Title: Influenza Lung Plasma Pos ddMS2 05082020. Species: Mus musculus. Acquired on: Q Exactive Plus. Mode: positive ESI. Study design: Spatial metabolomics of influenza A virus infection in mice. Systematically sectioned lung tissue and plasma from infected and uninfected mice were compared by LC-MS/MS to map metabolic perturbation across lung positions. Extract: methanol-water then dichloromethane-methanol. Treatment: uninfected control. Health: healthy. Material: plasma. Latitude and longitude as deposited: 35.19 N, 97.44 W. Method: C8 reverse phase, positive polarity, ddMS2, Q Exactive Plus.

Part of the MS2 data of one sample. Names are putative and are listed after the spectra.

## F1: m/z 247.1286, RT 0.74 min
72.0816, 100 <C4H10N+ (loss of C6H9NO5)>
84.0452, 54 <C4H6NO+ (loss of C6H13NO4)>
118.0867, 46 <C5H12NO2+ (loss of C5H7NO3)>
86.0971, 31 <C5H12N+ (loss of C5H7NO5)>
247.1310, 30 <C10H19N2O5+ (precursor)>
201.1238, 19 <C9H17N2O3+ (loss of CH2O2)>
184.0978, 19 <C9H14NO3+ (loss of CH5NO2)>
132.1027, 12 <C6H14NO2+ (loss of C4H5NO3)>
230.1032, 11 <C10H16NO5+ (loss of NH3)>
81.0708, 11 <C6H9+ (loss of C4H10N2O5)>
## F2: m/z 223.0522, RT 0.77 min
142.0782, 100 <C11H10+•>
177.0471, 90 <C11H10Cl+ (loss of CH2O2)>
205.0421, 75 <C12H10ClO+ (loss of H2O)>
223.0527, 50 <C12H12ClO2+ (precursor)>
179.0264, 32 <C10H8ClO+ (loss of C2H4O)>
163.0313, 31 <C10H8Cl+ (loss of C2H4O2)>
138.9950, 31 <C7H4ClO+ (loss of C5H8O)>
141.0703, 30 <C11H9+ (loss of CH3ClO2)>
125.0157, 28 <C7H6Cl+ (loss of C5H6O2)>
170.0731, 26 <C12H10O+•>
## F3: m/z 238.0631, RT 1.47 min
125.0157, 100 <C7H6Cl+ (loss of C5H7NO2)>
193.0421, 94 <C11H10ClO+ (loss of CH3NO)>
221.0369, 62 <C12H10ClO2+ (loss of NH3)>
220.0892, 35
179.0627, 33 <C11H12Cl+ (loss of CHNO2)>
186.0681, 27 <C12H10O2+•>
207.0577, 24
238.0639, 20 <C12H13ClNO2+ (precursor)>
163.0314, 15 <C10H8Cl+ (loss of C2H5NO2)>
168.0573, 11 <C12H8O+•>
## F4: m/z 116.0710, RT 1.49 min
70.0660, 100 <C4H8N+ pyrrolinium (proline/pyrrolidine immonium)>
74.9384, 35
116.0711, 29 <C5H10NO2+ (precursor)>
92.9488, 21
56.9657, 5
## F5: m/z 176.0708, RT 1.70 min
130.0656, 100 <C9H8N+ (loss of CH2O2)>
176.0711, 93 <C10H10NO2+ (precursor)>
158.0606, 56 <C10H8NO+ (loss of H2O)>
153.0141, 42
135.0036, 34
125.0031, 25
106.9925, 19
171.0253, 11
122.0196, 9
97.0083, 9
## F6: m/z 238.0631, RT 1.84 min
193.0421, 100 <C11H10ClO+ (loss of CH3NO)>
125.0157, 96 <C7H6Cl+ (loss of C5H7NO2)>
221.0370, 63 <C12H10ClO2+ (loss of NH3)>
220.0893, 29
186.0682, 27
179.0628, 25 <C11H12Cl+ (loss of CHNO2)>
207.0578, 24
238.0640, 20 <C12H13ClNO2+ (precursor)>
163.0313, 16 <C10H8Cl+ (loss of C2H5NO2)>
185.0603, 10
## F7: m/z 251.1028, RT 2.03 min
146.0605, 100 <C9H8NO+ (loss of C3H7NO3)>
174.0554, 76 <C10H8NO2+ (loss of C2H7NO2)>
160.0762, 22 <C10H10NO+ (loss of C2H5NO3)>
120.0449, 17 <C7H6NO+ (loss of C5H9NO3)>
219.0769, 13 <C11H11N2O3+ (loss of CH4O)>
132.0448, 8 <C8H6NO+ (loss of C4H9NO3)>
206.0818, 5 <C11H12NO3+ (loss of CH3NO)>
95.0863, 4 <C7H11+ (loss of C5H4N2O4)>
## F8: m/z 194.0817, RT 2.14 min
91.0549, 100 <C7H7+ benzyl/tropylium>
76.0401, 52 <C2H6NO2+ (loss of C8H6O)>
135.0445, 42 <C8H7O2+ (loss of C2H5NO)>
58.0660, 12 <C3H8N+ (loss of C7H4O3)>
107.0497, 7 <C7H7O+ (loss of C3H5NO2)>

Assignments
F1 (247.1286): C10H19N2O5+; most likely C10H18N2O5 as [M+H]+. No structure assigned. Class: Carboxylic acids and derivatives.
Structure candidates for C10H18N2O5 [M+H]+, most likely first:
- 0.51 gamma-glutamylvaline, CC(C)C(NC(=O)CCC(N)C(=O)O)C(=O)O
- 0.05 2-amino-5-[[(1S)-1-carboxybutyl]amino]-5-oxopentanoic acid, CCCC(NC(=O)CCC(N)C(=O)O)C(=O)O
- 0.03 H-glu-val-oh, CC(C)C(NC(=O)C(N)CCC(=O)O)C(=O)O
- 0.41 not listed
F2 (223.0522): Ion formula C12H12ClO2+; adduct and structure open.
F3 (238.0631): Ion formula C12H13ClNO2+; adduct and structure open.
F4 (116.0710): Proline, O=C(O)C1CCCN1; C5H9NO2, [M+H]+. No standard was run.
Structure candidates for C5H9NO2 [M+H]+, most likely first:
- 0.95 Proline, O=C(O)C1CCCN1
- 0.05 not listed
F5 (176.0708): C10H10NO2+; most likely C10H9NO2 as [M+H]+. No structure assigned.
Structure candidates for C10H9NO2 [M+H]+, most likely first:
- 0.07 Indole-3-acetic acid, O=C(O)Cc1c[nH]c2ccccc12
- 0.06 7-hydroxy-4-methyl-1H-quinolin-2-one, Cc1cc(=O)[nH]c2cc(O)ccc12
- 0.04 5-hydroxy-1,5-dihydro-1-benzazepin-2-one, O=C1C=CC(O)c2ccccc2N1
- 0.83 not listed
F6 (238.0631): Ion formula C12H13ClNO2+; adduct and structure open.
F7 (251.1028): Ion formula C12H15N2O4+; adduct and structure open.
F8 (194.0817): Phenylacetylglycine, O=C(O)CNC(=O)Cc1ccccc1; C10H11NO3, [M+H]+. No standard was run. Class: Carboxylic acids and derivatives.
Structure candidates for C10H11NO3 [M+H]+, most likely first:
- 0.93 Phenylacetylglycine, O=C(O)CNC(=O)Cc1ccccc1
- 0.07 not listed
